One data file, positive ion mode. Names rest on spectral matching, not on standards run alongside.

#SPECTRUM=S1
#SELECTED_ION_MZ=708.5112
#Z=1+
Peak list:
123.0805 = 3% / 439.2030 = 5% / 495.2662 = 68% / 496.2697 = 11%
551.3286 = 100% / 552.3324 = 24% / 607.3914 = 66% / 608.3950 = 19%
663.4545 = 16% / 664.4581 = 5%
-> Unknown. It comes off at 508 s.

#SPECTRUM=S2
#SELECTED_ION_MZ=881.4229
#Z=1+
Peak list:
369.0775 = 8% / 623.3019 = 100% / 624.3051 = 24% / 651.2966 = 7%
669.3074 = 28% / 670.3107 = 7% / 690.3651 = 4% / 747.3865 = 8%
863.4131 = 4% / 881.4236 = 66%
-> Unknown. It comes off at 513 s.

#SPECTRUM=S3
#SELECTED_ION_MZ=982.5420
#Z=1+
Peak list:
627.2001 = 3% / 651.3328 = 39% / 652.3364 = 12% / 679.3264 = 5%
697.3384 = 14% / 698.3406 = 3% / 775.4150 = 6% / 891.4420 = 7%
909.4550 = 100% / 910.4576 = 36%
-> Not annotated. It comes off at 526 s.

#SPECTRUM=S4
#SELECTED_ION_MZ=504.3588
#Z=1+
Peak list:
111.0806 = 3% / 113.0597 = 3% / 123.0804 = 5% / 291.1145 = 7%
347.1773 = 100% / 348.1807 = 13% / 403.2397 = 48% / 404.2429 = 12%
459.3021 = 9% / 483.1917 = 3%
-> Not annotated. It comes off at 526 s.

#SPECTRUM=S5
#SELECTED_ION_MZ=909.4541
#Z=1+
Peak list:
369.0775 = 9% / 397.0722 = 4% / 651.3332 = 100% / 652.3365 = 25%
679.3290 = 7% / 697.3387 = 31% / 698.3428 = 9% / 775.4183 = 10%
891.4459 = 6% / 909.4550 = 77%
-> Unassigned. It comes off at 529 s.

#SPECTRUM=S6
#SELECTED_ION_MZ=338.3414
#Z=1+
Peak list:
109.1012 = 33% = C8H13+ / 111.1169 = 32% = C8H15+ / 114.0914 = 24% = C6H12NO+ / 121.1012 = 23% = C9H13+
135.1169 = 40% = C10H15+ / 149.1327 = 30% = C11H17+ / 163.1483 = 16% = C12H19+ / 303.3047 = 61% = C22H39+ (loss of H2O + NH3)
321.3156 = 53% = C22H41O+ (loss of NH3) / 338.3420 = 100% = C22H44NO+ precursor
-> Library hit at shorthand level: FA 22:1 amide | C22H43NO | [M+H]+. Double-bond position and branching are not determined. It comes off at 530 s.

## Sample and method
Organism or sample type: Mycobacterium sp. BK558
Mass spectrometer: Q Exactive
Study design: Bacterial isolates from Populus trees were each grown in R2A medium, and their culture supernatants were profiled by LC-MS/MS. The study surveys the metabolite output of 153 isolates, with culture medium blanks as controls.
Medium: R2A
Strain: Mycobacterium sp. BK558
Extract: methanol-water (1:1)
Method: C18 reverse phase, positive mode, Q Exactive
Material: culture supernatant
Project: Populus trees 153 microbial isolates
